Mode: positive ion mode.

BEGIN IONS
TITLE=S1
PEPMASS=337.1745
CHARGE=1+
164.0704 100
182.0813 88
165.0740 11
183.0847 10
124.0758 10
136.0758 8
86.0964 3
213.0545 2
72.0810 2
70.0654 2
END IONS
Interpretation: No annotation. tR 2.7 min.

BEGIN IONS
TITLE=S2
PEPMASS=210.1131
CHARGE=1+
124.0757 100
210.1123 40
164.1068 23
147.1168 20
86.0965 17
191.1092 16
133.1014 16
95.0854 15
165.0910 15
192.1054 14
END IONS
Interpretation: C11H16NO3+; most likely C11H15NO3 as [M+H]+. No structure assigned. tR 2.7 min.
Peaks:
- 86.0965: C5H12N+
- 95.0854: C7H11+
- 124.0757: C7H10NO+
- 133.1014: C10H13+
- 164.1068: C10H14NO+
- 165.0910: C10H13O2+
- 210.1123: precursor

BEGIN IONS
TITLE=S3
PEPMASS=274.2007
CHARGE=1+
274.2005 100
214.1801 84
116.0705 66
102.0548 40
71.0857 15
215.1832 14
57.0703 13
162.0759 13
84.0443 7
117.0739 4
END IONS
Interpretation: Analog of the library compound (CCCCCCCCNC(CC(=O)O)C(=O)O); mass difference +28.0313, +C2H4. (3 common, 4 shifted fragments) So [M+H]+ of C14H27NO4. Treat the relationship as a lead only. tR 2.7 min.
Peaks:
- 57.0703: C4H9+
- 71.0857: C5H11+
- 84.0443: C4H6NO+
- 102.0548: C4H8NO2+
- 116.0705: C5H10NO2+
- 162.0759: C6H12NO4+
- 214.1801: C12H24NO2+
- 274.2005: precursor

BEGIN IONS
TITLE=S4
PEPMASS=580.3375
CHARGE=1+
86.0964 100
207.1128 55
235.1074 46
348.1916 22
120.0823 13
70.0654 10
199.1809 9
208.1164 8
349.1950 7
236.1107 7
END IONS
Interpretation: C28H46N5O8+; most likely C28H45N5O8 as [M+H]+. No structure assigned. tR 2.8 min.
Peaks:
- 70.0654: C4H8N+
- 86.0964: C5H12N+
- 199.1809: C11H23N2O+
- 207.1128: C11H15N2O2+
- 235.1074: C12H15N2O3+
- 348.1916: C18H26N3O4+

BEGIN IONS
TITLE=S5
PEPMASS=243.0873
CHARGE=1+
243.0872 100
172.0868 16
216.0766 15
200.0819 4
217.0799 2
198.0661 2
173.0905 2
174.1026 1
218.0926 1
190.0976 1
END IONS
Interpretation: Level 2: lumichrome | C12H10N4O2 | [M+H]+ | Cc1cc2nc3[nH]c(=O)[nH]c(=O)c3nc2cc1C. tR 2.8 min.
Peaks:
- 172.0868: C10H10N3+
- 198.0661: C11H8N3O+
- 200.0819: C11H10N3O+
- 216.0766: C11H10N3O2+
- 243.0872: precursor

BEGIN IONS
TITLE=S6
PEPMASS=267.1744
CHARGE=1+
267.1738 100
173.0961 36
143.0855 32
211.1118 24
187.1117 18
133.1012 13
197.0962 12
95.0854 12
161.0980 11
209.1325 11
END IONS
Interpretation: Composition C19H23O+; not identified further. tR 2.8 min.
Peaks:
- 95.0854: C7H11+
- 133.1012: C10H13+
- 143.0855: C11H11+
- 173.0961: C12H13O+
- 187.1117: C13H15O+
- 197.0962: C14H13O+
- 209.1325: C16H17+
- 211.1118: C15H15O+
- 267.1738: precursor

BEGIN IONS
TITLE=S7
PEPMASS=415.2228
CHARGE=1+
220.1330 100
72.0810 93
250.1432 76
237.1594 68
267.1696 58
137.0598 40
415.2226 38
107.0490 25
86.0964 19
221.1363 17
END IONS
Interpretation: C23H31N2O5+; most likely C23H30N2O5 as [M+H]+. No structure assigned. Class: Phenols. tR 2.8 min.
Peaks:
- 72.0810: C4H10N+
- 86.0964: C5H12N+
- 107.0490: C7H7O+
- 137.0598: C8H9O2+
- 220.1330: C13H18NO2+
- 237.1594: C13H21N2O2+
- 250.1432: C14H20NO3+
- 267.1696: C14H23N2O3+
- 415.2226: precursor
Possible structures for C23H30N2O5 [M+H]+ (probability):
- COc1cc(CCC(=O)NCCCCNC(=O)CCc2ccc(O)cc2)ccc1O (in silico), p=0.21
- not listed, p=0.79

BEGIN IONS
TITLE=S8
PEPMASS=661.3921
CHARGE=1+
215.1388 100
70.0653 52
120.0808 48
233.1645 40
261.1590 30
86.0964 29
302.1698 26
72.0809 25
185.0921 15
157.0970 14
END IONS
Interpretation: C33H53N6O8+; most likely C33H52N6O8 as [M+H]+. No structure assigned. Class: Polypeptides. tR 2.9 min.
Peaks:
- 70.0653: C4H8N+
- 72.0809: C4H10N+
- 86.0964: C5H12N+
- 120.0808: C8H10N+
- 157.0970: C7H13N2O2+
- 185.0921: C8H13N2O3+
- 215.1388: C10H19N2O3+
- 233.1645: C14H21N2O+
- 261.1590: C15H21N2O2+
Possible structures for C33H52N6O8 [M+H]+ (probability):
- CC(C)CC(NC(=O)C(N)Cc1ccccc1)C(=O)NC(C(=O)NC(CO)C(=O)N1CCCC1C(=O)NC(C(=O)O)C(C)C)C(C)C (in silico), p=0.14
- not listed, p=0.86

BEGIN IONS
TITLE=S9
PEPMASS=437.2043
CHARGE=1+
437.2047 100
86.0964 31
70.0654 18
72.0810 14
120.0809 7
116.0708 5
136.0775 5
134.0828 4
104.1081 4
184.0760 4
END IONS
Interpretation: C23H30N2NaO5+; most likely C23H30N2O5 as [M+Na]+. No structure assigned. Class: Phenols. Another ion of the same compound would help confirm this. tR 2.9 min.
Peaks:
- 70.0654: C4H8N+
- 72.0810: C4H10N+
- 86.0964: C5H12N+
- 104.1081: C5H14NO+
- 116.0708: C5H10NO2+
- 120.0809: C8H10N+
- 134.0828: C8H10N2+•
- 184.0760: C12H10NO+
- 437.2047: precursor

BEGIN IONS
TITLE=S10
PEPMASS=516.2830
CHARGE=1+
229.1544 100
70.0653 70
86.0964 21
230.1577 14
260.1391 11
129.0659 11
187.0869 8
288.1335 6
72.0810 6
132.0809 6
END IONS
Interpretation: C26H38N5O6+; most likely C26H37N5O6 as [M+H]+. No structure assigned. tR 2.9 min.
Peaks:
- 70.0653: C4H8N+
- 72.0810: C4H10N+
- 86.0964: C5H12N+
- 129.0659: C5H9N2O2+
- 132.0809: C9H10N+
- 187.0869: C11H11N2O+
- 229.1544: C11H21N2O3+
- 260.1391: C14H18N3O2+
- 288.1335: C15H18N3O3+
Possible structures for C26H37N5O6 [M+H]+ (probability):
- CCC(C)C(NC(=O)C1CCCN1C(=O)C(Cc1c[nH]c2ccccc12)NC(=O)C(N)C(C)O)C(=O)O (in silico), p=0.09
- CC(C)CC(NC(=O)C1CCCN1C(=O)C(Cc1c[nH]c2ccccc12)NC(=O)C(N)C(C)O)C(=O)O (in silico), p=0.04
- not listed, p=0.87

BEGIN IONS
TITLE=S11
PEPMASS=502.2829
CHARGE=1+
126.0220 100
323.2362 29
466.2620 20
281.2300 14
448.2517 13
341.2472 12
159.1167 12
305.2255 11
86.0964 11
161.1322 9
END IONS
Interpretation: C25H44NO7S+; most likely C25H43NO7S as [M+H]+. No structure assigned. tR 2.9 min.
Peaks:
- 86.0964: C5H12N+
- 126.0220: C2H8NO3S+
- 159.1167: C12H15+
- 161.1322: C12H17+
- 281.2300: C18H33S+
- 305.2255: C23H29+
- 323.2362: C23H31O+
- 341.2472: C23H33O2+
- 448.2517: C25H38NO4S+
- 466.2620: C25H40NO5S+
Possible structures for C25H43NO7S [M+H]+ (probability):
- CC(CC(=O)NCCS(=O)(=O)O)C1CCC2C3C(O)C(O)C4CC(O)CCC4(C)C3CCC12C (in silico), p=0.13
- CC(CC(=O)NCCS(=O)(=O)O)C1CCC2C3C(O)CC4CC(O)CCC4(C)C3CC(O)C12C, p=0.06
- CC12CCC(O)CC1CC(O)C1C2CCC2(C)C(C(CO)CC(=O)NCCS(=O)(=O)O)CCC12 (in silico), p=0.03
- not listed, p=0.78

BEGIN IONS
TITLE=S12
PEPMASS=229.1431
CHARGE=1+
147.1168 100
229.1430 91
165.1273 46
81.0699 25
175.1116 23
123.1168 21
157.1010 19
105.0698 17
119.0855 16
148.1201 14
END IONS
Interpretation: Composition C12H21O4+; not identified further. tR 2.9 min.
Peaks:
- 81.0699: C6H9+
- 105.0698: C8H9+
- 119.0855: C9H11+
- 123.1168: C9H15+
- 147.1168: C11H15+
- 157.1010: C12H13+
- 165.1273: C11H17O+
- 175.1116: C12H15O+
- 229.1430: precursor

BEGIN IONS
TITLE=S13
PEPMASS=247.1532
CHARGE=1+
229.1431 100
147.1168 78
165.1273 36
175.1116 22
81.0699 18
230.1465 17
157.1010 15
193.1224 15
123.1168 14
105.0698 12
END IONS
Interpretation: C12H23O5+; most likely C12H22O5 as [M+H]+. No structure assigned. tR 2.9 min.
Peaks:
- 81.0699: C6H9+
- 105.0698: C8H9+
- 123.1168: C9H15+
- 147.1168: C11H15+
- 157.1010: C12H13+
- 165.1273: C11H17O+
- 175.1116: C12H15O+
- 193.1224: C12H17O2+
- 229.1431: C12H21O4+
Possible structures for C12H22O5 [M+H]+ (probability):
- 3-hydroxydodecanedioic acid, O=C(O)CCCCCCCCC(O)CC(=O)O, p=0.43
- 6-hydroxydodecanedioic acid, O=C(O)CCCCCC(O)CCCCC(=O)O, p=0.08
- 5-hydroxydodecanedioic acid, O=C(O)CCCCCCC(O)CCCC(=O)O, p=0.05
- not listed, p=0.44

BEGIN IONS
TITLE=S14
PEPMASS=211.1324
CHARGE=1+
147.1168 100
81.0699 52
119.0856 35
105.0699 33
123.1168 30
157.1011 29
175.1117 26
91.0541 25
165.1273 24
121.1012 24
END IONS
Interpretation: Composition C12H19O3+; not identified further. May be an in-source fragment. tR 2.9 min.
Peaks:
- 81.0699: C6H9+
- 91.0541: C7H7+
- 105.0699: C8H9+
- 119.0856: C9H11+
- 121.1012: C9H13+
- 123.1168: C9H15+
- 147.1168: C11H15+
- 157.1011: C12H13+
- 165.1273: C11H17O+
- 175.1117: C12H15O+

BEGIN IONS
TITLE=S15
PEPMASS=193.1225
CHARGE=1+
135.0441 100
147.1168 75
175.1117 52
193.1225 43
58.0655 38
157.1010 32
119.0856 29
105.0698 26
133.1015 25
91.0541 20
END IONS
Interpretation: Composition C12H17O2+; not identified further. May be an in-source fragment. tR 2.9 min.
Peaks:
- 91.0541: C7H7+
- 105.0698: C8H9+
- 119.0856: C9H11+
- 133.1015: C10H13+
- 135.0441: C8H7O2+
- 147.1168: C11H15+
- 157.1010: C12H13+
- 175.1117: C12H15O+
- 193.1225: precursor

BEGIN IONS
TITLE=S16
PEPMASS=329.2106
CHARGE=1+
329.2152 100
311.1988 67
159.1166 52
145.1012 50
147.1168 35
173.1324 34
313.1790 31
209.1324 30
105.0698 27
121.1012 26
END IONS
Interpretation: Composition C21H29O3+; not identified further. tR 2.9 min.
Peaks:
- 105.0698: C8H9+
- 121.1012: C9H13+
- 145.1012: C11H13+
- 147.1168: C11H15+
- 159.1166: C12H15+
- 173.1324: C13H17+
- 209.1324: C16H17+
- 311.1988: C21H27O2+
- 313.1790: C20H25O3+

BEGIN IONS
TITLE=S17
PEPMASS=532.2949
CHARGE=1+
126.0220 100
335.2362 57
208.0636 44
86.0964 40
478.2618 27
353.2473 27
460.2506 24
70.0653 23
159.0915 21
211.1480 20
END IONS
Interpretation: C26H46NO8S+; most likely C26H45NO8S as [M+H]+. No structure assigned. Class: Steroids and steroid derivatives. tR 2.9 min.
Peaks:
- 70.0653: C4H8N+
- 86.0964: C5H12N+
- 126.0220: C2H8NO3S+
- 208.0636: C7H14NO4S+
- 211.1480: C16H19+
- 335.2362: C24H31O+
- 353.2473: C24H33O2+
- 460.2506: C26H38NO4S+
- 478.2618: C26H40NO5S+
Possible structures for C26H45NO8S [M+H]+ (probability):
- CC(CCC(=O)NCCS(=O)(=O)O)C1CCC2(O)C3C(O)CC4CC(O)CC(O)C4(C)C3CCC12C, p=0.04
- CC(CCC(=O)NCCS(=O)(=O)O)C1CCC2C3C(O)C(O)C4CC(O)CCC4(C)C3CC(O)C12C (in silico), p=0.03
- CC(CCC(=O)NCCS(=O)(=O)O)C1C(O)CC2C3C(O)C(O)C4CC(O)CCC4(C)C3CCC21C (in silico), p=0.03
- not listed, p=0.90

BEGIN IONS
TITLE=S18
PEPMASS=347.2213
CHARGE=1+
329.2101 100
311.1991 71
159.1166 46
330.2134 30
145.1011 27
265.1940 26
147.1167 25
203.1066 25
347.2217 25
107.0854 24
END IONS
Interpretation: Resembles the [M+H]+ spectrum of Digitoxigenin (CC12CCC(O)CC1CCC1C2CCC2(C)C(C3=CC(=O)OC3)CCC12O, m/z 375.2530); the precursor differs by -C2H4. 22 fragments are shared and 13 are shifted. Likely C21H30O4, observed as [M+H]+. The scaffold is a hypothesis. tR 3.0 min.
Peaks:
- 107.0854: C8H11+
- 145.1011: C11H13+
- 147.1167: C11H15+
- 159.1166: C12H15+
- 203.1066: C13H15O2+
- 265.1940: C20H25+
- 311.1991: C21H27O2+
- 329.2101: C21H29O3+
- 347.2217: precursor

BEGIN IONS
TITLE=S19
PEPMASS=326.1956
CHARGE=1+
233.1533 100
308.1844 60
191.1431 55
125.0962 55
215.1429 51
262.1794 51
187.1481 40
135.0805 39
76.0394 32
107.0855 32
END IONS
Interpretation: Composition C17H28NO5+; not identified further. tR 3.0 min.
Peaks:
- 76.0394: C2H6NO2+
- 107.0855: C8H11+
- 125.0962: C8H13O+
- 135.0805: C9H11O+
- 187.1481: C14H19+
- 191.1431: C13H19O+
- 215.1429: C15H19O+
- 233.1533: C15H21O2+
- 262.1794: C16H24NO2+
- 308.1844: C17H26NO4+

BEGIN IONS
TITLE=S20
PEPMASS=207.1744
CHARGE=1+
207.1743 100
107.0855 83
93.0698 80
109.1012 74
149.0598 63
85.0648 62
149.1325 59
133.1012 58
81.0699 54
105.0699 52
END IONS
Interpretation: C14H23O+; most likely C14H22O as [M+H]+. No structure assigned. tR 3.0 min.
Peaks:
- 81.0699: C6H9+
- 85.0648: C5H9O+
- 93.0698: C7H9+
- 105.0699: C8H9+
- 107.0855: C8H11+
- 109.1012: C8H13+
- 133.1012: C10H13+
- 149.1325: C11H17+
- 207.1743: precursor

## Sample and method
Organism or sample type: Mus musculus
MS platform: Q Exactive
Treatment: air (control)
Method: RPLC positive mode Q Exactive
Genotype: Ldlr knockout
Material: feces
Health: healthy
Medium: high-fat diet
Time: age 15.5 weeks
Title: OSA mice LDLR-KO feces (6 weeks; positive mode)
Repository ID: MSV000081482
